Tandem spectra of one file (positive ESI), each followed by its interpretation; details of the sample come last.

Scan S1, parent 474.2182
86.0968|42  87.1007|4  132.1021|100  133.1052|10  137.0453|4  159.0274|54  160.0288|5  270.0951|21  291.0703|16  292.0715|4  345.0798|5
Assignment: The ion is C18H36NO13+. This ion alone may not settle the call. Estimated probability 0.91. Elutes at 27 s.
Peaks: 86.0968 = C5H12N+; 132.1021 = C6H14NO2+; 137.0453 = C4H9O5+

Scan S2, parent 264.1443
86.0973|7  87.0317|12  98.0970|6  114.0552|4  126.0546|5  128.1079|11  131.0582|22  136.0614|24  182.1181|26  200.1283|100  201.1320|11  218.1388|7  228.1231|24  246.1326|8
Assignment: Ion C11H22NO6+, likely [M+H]+ of C11H21NO6; structure open. Class: Carboxylic acids and derivatives. Estimated probability 0.99. Elutes at 30 s.
Ranked candidates for C11H21NO6 [M+H]+: CC(C)CC(NCC(=O)C(O)C(O)CO)C(=O)O (0.19); CC(C)CC(NCC1(O)OCC(O)C1O)C(=O)O (in silico) (0.16); none of these (0.65)
Peaks: 86.0973 = C5H12N+; 98.0970 = C6H12N+; 114.0552 = C5H8NO2+; 126.0546 = C6H8NO2+; 128.1079 = C7H14NO+; 136.0614 = C4H10NO4+; 182.1181 = C10H16NO2+ (CH6O4 lost); 200.1283 = C10H18NO3+ (CH2O2 + H2O lost); 218.1388 = C10H20NO4+ (CH2O2 lost); 228.1231 = C11H18NO4+ (2 H2O lost)

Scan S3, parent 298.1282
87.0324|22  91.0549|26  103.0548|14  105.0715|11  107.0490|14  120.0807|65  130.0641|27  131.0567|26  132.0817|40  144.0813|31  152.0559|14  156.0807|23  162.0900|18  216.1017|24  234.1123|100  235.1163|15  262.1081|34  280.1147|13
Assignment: Ion C14H20NO6+, likely [M+H]+ of C14H19NO6; structure open. Class: Carboxylic acids and derivatives. Estimated probability 0.98. Elutes at 52 s.
Ranked candidates for C14H19NO6 [M+H]+: O=C(O)C(Cc1ccccc1)NCC1(O)OCC(O)C1O (0.28); O=CC(NC(Cc1ccccc1)C(=O)O)C(O)C(O)CO (in silico) (0.05); O=C(O)C(Cc1ccccc1)N=CC(O)C(O)C(O)CO (in silico) (0.03); none of these (0.64)
Peaks: 91.0549 = C7H7+; 103.0548 = C8H7+; 107.0490 = C7H7O+; 120.0807 = C8H10N+; 132.0817 = C9H10N+; 144.0813 = C10H10N+; 152.0559 = C4H10NO5+; 156.0807 = C11H10N+; 216.1017 = C13H14NO2+ (CH6O4 lost); 234.1123 = C13H16NO3+ (CH2O2 + H2O lost); 262.1081 = C14H16NO4+ (2 H2O lost)

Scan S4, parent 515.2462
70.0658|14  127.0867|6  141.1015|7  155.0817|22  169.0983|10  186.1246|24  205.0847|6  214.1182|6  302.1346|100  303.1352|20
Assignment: Ion C21H35N6O9+, likely [M+H]+ of C21H34N6O9; structure open. Class: Carboxylic acids and derivatives. Estimated probability 1.00. Elutes at 120 s.
Ranked candidates for C21H34N6O9 [M+H]+: CC(C)C(NC(=O)C(N)CC(N)=O)C(=O)N1CCCC1C(=O)NCC(=O)NC(CCC(=O)O)C(=O)O (in silico) (0.21); none of these (0.79)
Peaks: 70.0658 = C4H8N+; 127.0867 = C6H11N2O+; 155.0817 = C7H11N2O2+; 169.0983 = C8H13N2O2+; 186.1246 = C8H16N3O2+; 214.1182 = C9H16N3O3+; 302.1346 = C12H20N3O6+

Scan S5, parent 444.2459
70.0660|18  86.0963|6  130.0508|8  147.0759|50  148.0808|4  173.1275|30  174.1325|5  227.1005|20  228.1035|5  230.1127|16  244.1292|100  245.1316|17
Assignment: Ion C19H34N5O7+, likely [M+H]+ of C19H33N5O7; structure open. Estimated probability 0.99. Elutes at 162 s.
Ranked candidates for C19H33N5O7 [M+H]+: CCC(C)C(NC(=O)C(N)CO)C(=O)N1CCCC1C(=O)NC(CCC(N)=O)C(=O)O (in silico) (0.13); CC(C)CC(NC(=O)C(N)CO)C(=O)N1CCCC1C(=O)NC(CCC(N)=O)C(=O)O (in silico) (0.06); none of these (0.81)
Peaks: 70.0660 = C4H8N+; 86.0963 = C5H12N+; 130.0508 = C5H8NO3+; 147.0759 = C5H11N2O3+; 244.1292 = C10H18N3O4+

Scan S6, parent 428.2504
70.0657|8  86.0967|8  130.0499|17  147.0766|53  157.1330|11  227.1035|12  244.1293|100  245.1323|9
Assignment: Ion C19H34N5O6+, likely [M+H]+ of C19H33N5O6; structure open. Class: Polypeptides. Estimated probability 0.97. Elutes at 169 s.
Ranked candidates for C19H33N5O6 [M+H]+: CCC(C)C(NC(=O)C(C)N)C(=O)N1CCCC1C(=O)NC(CCC(N)=O)C(=O)O (in silico) (0.10); CC(C)CC(NC(=O)C(C)N)C(=O)N1CCCC1C(=O)NC(CCC(N)=O)C(=O)O (in silico) (0.07); none of these (0.83)
Peaks: 70.0657 = C4H8N+; 86.0967 = C5H12N+; 130.0499 = C5H8NO3+; 147.0766 = C5H11N2O3+; 157.1330 = C8H17N2O+; 227.1035 = C10H15N2O4+; 244.1293 = C10H18N3O4+

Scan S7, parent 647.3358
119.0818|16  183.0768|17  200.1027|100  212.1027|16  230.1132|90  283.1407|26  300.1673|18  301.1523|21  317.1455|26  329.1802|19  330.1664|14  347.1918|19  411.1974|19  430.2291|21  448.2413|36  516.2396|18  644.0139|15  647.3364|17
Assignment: Ion C26H47N8O11+, likely [M+H]+ of C26H46N8O11; structure open. Class: Carboxylic acids and derivatives. Estimated probability 0.94. Elutes at 179 s.
Ranked candidates for C26H46N8O11 [M+H]+: CC(C)CC(NC(=O)C(CO)NC(=O)C(CCC(N)=O)NC(=O)C(NC(=O)C(CCC(N)=O)NC(=O)C(C)N)C(C)O)C(=O)O (in silico) (0.19); none of these (0.81)
Peaks: 119.0818 = C4H11N2O2+; 183.0768 = C8H11N2O3+; 200.1027 = C8H14N3O3+; 212.1027 = C9H14N3O3+; 230.1132 = C9H16N3O4+; 283.1407 = C12H19N4O4+; 300.1673 = C12H22N5O4+; 301.1523 = C13H17N8O+; 329.1802 = C13H29O9+; 330.1664 = C14H24N3O6+; 347.1918 = C12H25N7O5+•; 411.1974 = C16H31N2O10+; 448.2413 = C18H34N5O8+; 647.3364 = precursor

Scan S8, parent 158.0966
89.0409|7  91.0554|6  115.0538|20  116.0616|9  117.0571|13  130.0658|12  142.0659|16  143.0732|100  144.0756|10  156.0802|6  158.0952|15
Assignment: The ion is C11H12N+. Possibly formed in the source. Estimated probability 1.00. Elutes at 179 s.
Peaks: 115.0538 = C9H7+ (C2H5N lost); 117.0571 = C8H7N+•; 130.0658 = C9H8N+ (C2H4 lost); 142.0659 = C10H8N+ (CH4 lost); 143.0732 = C10H9N+•; 158.0952 = precursor

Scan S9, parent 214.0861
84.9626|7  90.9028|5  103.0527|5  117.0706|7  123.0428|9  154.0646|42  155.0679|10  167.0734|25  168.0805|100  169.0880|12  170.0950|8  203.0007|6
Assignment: Ion C13H12NO2+, likely [M+H]+ of C13H11NO2; structure open. Estimated probability 0.92. Elutes at 180 s.
Ranked candidates for C13H11NO2 [M+H]+: 5-(1H-indol-3-yl)penta-2,4-dienoic acid, O=C(O)C=CC=Cc1c[nH]c2ccccc12 (0.07); 2-(3H-pyrrolo[1,2-a]indol-3-yl)acetic acid, O=C(O)CC1C=Cn2c1cc1ccccc12 (0.05); none of these (0.88)
Peaks: 117.0706 = C9H9+ (C4H3NO2 lost); 154.0646 = C11H8N+ (C2H4O2 lost); 167.0734 = C12H9N+•; 168.0805 = C12H10N+ (CH2O2 lost); 169.0880 = C12H11N+•

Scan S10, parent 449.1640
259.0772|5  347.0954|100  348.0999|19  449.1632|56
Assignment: Ion C17H30NaO12+, likely [M+Na]+ of C17H30O12; structure open. Estimated probability 0.98. Elutes at 181 s.
Ranked candidates for C17H30O12 [M+Na]+: CC(C)CC(=O)OC1OC(COC2OC(CO)C(O)C(O)C2O)C(O)C(O)C1O (0.07); CCC(C)C(=O)OC1OC(COC2OC(CO)C(O)C(O)C2O)C(O)C(O)C1O (0.05); none of these (0.88)
Peaks: 347.0954 = C12H20NaO10+; 449.1632 = precursor

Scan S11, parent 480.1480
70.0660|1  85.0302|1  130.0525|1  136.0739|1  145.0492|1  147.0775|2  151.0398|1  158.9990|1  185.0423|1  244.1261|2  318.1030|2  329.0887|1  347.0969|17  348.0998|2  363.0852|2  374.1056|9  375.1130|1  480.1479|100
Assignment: C20H27NO11, [M+Na]+: amygdalin or an isomer (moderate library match). N#CC(OC1OC(COC2OC(CO)C(O)C(O)C2O)C(O)C(O)C1O)c1ccccc1. Compound class: Organooxygen compounds. Elutes at 197 s.
Peaks: 185.0423 = C6H10NaO5+; 347.0969 = C14H19O10+; 374.1056 = C13H21NNaO10+; 480.1479 = precursor

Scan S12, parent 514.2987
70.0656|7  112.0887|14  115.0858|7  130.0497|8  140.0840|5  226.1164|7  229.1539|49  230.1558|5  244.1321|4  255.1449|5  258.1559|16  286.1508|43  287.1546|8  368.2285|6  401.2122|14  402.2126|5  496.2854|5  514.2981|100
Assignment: Ion C22H40N7O7+, likely [M+H]+ of C22H39N7O7; structure open. Estimated probability 0.98. Elutes at 197 s.
Peaks: 70.0656 = C4H8N+; 130.0497 = C5H8NO3+; 258.1559 = C10H20N5O3+; 286.1508 = C11H20N5O4+; 514.2981 = precursor

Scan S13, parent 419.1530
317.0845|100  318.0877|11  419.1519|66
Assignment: Ion C16H28NaO11+, likely [M+Na]+ of C16H28O11; structure open. Class: Fatty Acyls. Estimated probability 0.99. Elutes at 200 s.
Ranked candidates for C16H28O11 [M+Na]+: CCC(C)C(=O)OC1OC(COC2OCC(O)C(O)C2O)C(O)C(O)C1O (0.14); 1-(3-Methylbutanoyl)-6-apiosylglucose, CC(C)CC(=O)OC1OC(COC2OCC(O)(CO)C2O)C(O)C(O)C1O (0.06); none of these (0.80)
Peaks: 317.0845 = C11H18NaO9+; 419.1519 = precursor

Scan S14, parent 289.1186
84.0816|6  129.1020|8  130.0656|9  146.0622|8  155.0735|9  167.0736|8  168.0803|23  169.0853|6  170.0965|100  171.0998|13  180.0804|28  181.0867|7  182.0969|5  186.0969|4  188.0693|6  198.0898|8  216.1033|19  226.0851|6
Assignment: Ion C15H17N2O4+, likely [M+H]+ of C15H16N2O4; structure open. Estimated probability 0.97. Elutes at 202 s.
Ranked candidates for C15H16N2O4 [M+H]+: O=C(O)CCC1NC(C(=O)O)Cc2c1[nH]c1ccccc21 (0.49); O=C(O)CCC1(C(=O)O)NCCc2c1[nH]c1ccccc21 (0.09); none of these (0.42)
Peaks: 84.0816 = C5H10N+; 130.0656 = C9H8N+; 168.0803 = C12H10N+; 170.0965 = C12H12N+; 180.0804 = C13H10N+; 182.0969 = C13H12N+

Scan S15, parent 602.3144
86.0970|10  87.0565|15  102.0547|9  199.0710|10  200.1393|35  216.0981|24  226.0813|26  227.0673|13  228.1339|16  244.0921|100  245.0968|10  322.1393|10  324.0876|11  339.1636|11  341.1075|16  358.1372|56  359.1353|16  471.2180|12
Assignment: Ion C25H44N7O10+, likely [M+H]+ of C25H43N7O10; structure open. Estimated probability 0.96. Elutes at 231 s.
Peaks: 86.0970 = C5H12N+; 102.0547 = C4H8NO2+; 199.0710 = C8H11N2O4+; 200.1393 = C9H18N3O2+; 216.0981 = C8H14N3O4+; 226.0813 = C7H10N6O3+•; 228.1339 = C10H18N3O3+; 244.0921 = C7H12N6O4+•; 339.1636 = C10H23N6O7+; 358.1372 = C13H20N5O7+

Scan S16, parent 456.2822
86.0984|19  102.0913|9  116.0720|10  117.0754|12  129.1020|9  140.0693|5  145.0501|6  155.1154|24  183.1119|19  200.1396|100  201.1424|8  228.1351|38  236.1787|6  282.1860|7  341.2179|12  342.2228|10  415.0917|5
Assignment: Ion C21H38N5O6+, likely [M+H]+ of C21H37N5O6; structure open. Estimated probability 0.96. Elutes at 245 s.
Ranked candidates for C21H37N5O6 [M+H]+: CC(C)CC(NC(=O)C(N)CC(N)=O)C(=O)NC(CC(C)C)C(=O)N1CCCC1C(=O)O (in silico) (0.05); CCC(C)C(NC(=O)C(N)CC(N)=O)C(=O)NC(CC(C)C)C(=O)N1CCCC1C(=O)O (in silico) (0.04); CCC(C)C(NC(=O)C(CC(C)C)NC(=O)C(N)CC(N)=O)C(=O)N1CCCC1C(=O)O (in silico) (0.03); none of these (0.88)
Peaks: 102.0913 = C5H12NO+; 129.1020 = C6H13N2O+; 183.1119 = C7H13N5O+•; 200.1396 = C9H18N3O2+; 228.1351 = C10H18N3O3+; 282.1860 = C19H24NO+; 341.2179 = C16H29N4O4+

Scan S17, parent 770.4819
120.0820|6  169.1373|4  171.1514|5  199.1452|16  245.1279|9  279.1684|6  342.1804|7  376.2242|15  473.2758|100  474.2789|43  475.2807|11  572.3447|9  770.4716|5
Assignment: Ion C40H64N7O8+, likely [M+H]+ of C40H63N7O8; structure open. Class: Polypeptides. Estimated probability 0.95. Elutes at 297 s.
Ranked candidates for C40H63N7O8 [M+H]+: CC(C)CC(NC(=O)C(Cc1ccccc1)NC(=O)C1CCCN1C(=O)C1CCCN1C(=O)C(NC(=O)C(NC(=O)C(N)C(C)C)C(C)C)C(C)C)C(=O)O (in silico) (0.15); none of these (0.85)
Peaks: 199.1452 = C10H19N2O2+; 473.2758 = C25H37N4O5+; 572.3447 = C30H46N5O6+

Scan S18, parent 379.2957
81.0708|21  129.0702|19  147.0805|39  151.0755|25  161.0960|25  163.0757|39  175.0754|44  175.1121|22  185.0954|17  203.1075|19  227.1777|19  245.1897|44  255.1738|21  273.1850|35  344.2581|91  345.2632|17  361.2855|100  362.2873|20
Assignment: Ion C22H39N2O3+, likely [M+H]+ of C22H38N2O3; structure open. Estimated probability 0.77. Elutes at 329 s.
Peaks: 81.0708 = C6H9+; 129.0702 = C10H9+; 147.0805 = C10H11O+; 151.0755 = C9H11O2+; 161.0960 = C11H13O+; 163.0757 = C10H11O2+; 175.0754 = C11H11O2+; 175.1121 = C12H15O+; 203.1075 = C13H15O2+; 245.1897 = C17H25O+; 344.2581 = C22H34NO2+ (H2O + NH3 lost); 361.2855 = C22H37N2O2+ (H2O lost)

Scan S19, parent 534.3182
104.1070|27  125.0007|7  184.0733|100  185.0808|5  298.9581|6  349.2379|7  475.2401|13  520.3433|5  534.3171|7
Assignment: The ion is C24H50NNaO8P+. Class: Glycerophospholipids. This ion alone may not settle the call. Estimated probability 0.94. Elutes at 361 s.
Peaks: 104.1070 = C5H14NO+; 185.0808 = C9H13O4+; 349.2379 = C21H33O4+; 534.3171 = precursor

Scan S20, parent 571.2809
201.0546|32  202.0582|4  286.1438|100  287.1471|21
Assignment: The ion is C34H39N2O6+. Class: Benzodioxoles. Estimated probability 1.00. Elutes at 371 s.
Peaks: 201.0546 = C12H9O3+; 286.1438 = C17H20NO3+

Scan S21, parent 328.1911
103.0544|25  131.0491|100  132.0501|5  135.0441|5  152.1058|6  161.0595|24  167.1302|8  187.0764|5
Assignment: The ion is C20H26NO3+. Class: Benzodioxoles. Estimated probability 1.00. Elutes at 418 s.
Peaks: 103.0544 = C8H7+; 131.0491 = C9H7O+; 135.0441 = C8H7O2+; 161.0595 = C10H9O2+; 187.0764 = C12H11O2+

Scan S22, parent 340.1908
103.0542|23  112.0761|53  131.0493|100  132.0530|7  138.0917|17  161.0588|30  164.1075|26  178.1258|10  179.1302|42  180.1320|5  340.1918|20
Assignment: The ion is C21H26NO3+. Class: Benzodioxoles. Estimated probability 0.99. Elutes at 430 s.
Peaks: 103.0542 = C8H7+; 112.0761 = C6H10NO+; 131.0493 = C9H7O+; 138.0917 = C8H12NO+; 164.1075 = C10H14NO+; 179.1302 = C11H17NO+•; 340.1918 = precursor

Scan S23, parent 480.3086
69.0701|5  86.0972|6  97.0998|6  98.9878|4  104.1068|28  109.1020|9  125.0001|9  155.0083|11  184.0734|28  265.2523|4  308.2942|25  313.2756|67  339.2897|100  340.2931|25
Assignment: The ion is C23H47NO7P+. Class: Glycerophospholipids. Estimated probability 1.00. Elutes at 433 s.
Peaks: 69.0701 = C5H9+; 86.0972 = C5H12N+; 104.1068 = C5H14NO+; 109.1020 = C8H13+; 125.0001 = C2H6O4P+; 184.0734 = C5H15NO4P+; 265.2523 = C18H33O+; 339.2897 = C21H39O3+

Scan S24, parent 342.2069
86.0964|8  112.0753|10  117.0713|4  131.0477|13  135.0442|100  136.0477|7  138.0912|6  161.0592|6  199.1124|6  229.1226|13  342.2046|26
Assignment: Pipernonaline, C21H27NO3, [M+H]+, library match (level 2). SMILES O=C(C=CCCCCC=Cc1ccc2c(c1)OCO2)N1CCCCC1 Isomers are not excluded. Compound class: Organoheterocyclic compounds / Benzodioxoles. Elutes at 438 s.
Peaks: 86.0964 = C5H12N+ (*N1CCCCC1); 112.0753 = C6H10NO+ (*C(=O)N1CCCCC1); 135.0442 = C8H7O2+; 138.0912 = C8H12NO+ (*C=CC(=O)N1CCCCC1); 161.0592 = C10H9O2+ (*CC=Cc1ccc2c(c1)OCO2); 199.1124 = C14H15O+; 229.1226 = C15H17O2+ (*C=CCCCCC=Cc1ccc2c(c1)OCO2); 342.2046 = precursor

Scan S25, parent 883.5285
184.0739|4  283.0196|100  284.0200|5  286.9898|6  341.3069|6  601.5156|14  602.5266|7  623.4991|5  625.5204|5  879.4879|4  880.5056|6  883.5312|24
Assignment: Ion C45H81NaO13P+, likely [M+Na]+ of C45H81O13P; structure open. Class: Glycerophospholipids. Estimated probability 0.92. Elutes at 484 s.
Peaks: 283.0196 = C6H13NaO9P+; 625.5204 = C41H69O4+; 883.5312 = precursor

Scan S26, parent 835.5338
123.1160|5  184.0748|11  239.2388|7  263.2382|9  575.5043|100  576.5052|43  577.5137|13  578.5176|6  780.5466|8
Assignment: Ion C43H80O13P+, likely [M+H]+ of C43H79O13P; structure open. Class: Glycerophospholipids. Estimated probability 0.93. Elutes at 484 s.
Peaks: 263.2382 = C18H31O+; 575.5043 = C37H67O4+

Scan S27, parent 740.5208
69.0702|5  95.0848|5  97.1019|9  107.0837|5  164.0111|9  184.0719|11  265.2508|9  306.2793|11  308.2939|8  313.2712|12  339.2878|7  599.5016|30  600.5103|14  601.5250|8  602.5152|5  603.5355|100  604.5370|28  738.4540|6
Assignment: The ion is C39H76NNaO8P+. Class: Glycerophospholipids. This ion alone may not settle the call. Estimated probability 0.96. Elutes at 498 s.
Peaks: 69.0702 = C5H9+; 95.0848 = C7H11+; 97.1019 = C7H13+; 265.2508 = C16H34NaO+; 306.2793 = C20H36NO+; 339.2878 = C19H40NaO3+; 599.5016 = C37H68NaO4+; 600.5103 = C33H72NNaO4P+; 602.5152 = C38H68NO4+

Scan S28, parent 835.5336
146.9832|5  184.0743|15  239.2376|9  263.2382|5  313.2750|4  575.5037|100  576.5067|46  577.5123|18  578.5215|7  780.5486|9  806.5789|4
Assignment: Ion C43H80O13P+, likely [M+H]+ of C43H79O13P; structure open. Class: Glycerophospholipids. Estimated probability 0.92. Elutes at 516 s.
Peaks: 239.2376 = C16H31O+; 263.2382 = C18H31O+; 313.2750 = C19H37O3+; 575.5037 = C37H67O4+

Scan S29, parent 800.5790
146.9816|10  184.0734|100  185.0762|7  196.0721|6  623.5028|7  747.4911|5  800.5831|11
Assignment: Lipid PC 36:3;O (C44H82NO9P, [M+H]+); chains and positions are not fixed. Estimated probability 0.93. Elutes at 537 s.
Peaks: 184.0734 = C5H15NO4P+; 800.5831 = precursor

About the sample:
Source given for the study: food metagenome
Mass spectrometer: maXis
Preparation in this study: Ethanol extraction; C18 reversed-phase UPLC with Bruker maXis Impact QTOF mass spectrometry.
Study design: Untargeted metabolomics of food samples from a human diet study, extracted with ethanol and analysed by LC-MS on a QTOF instrument.
Sample metadata: extract: ethanol; method: C18 RP-UPLC, Bruker maXis Impact QTOF; material: food
Dataset: ONR - Human Diet - QTOF
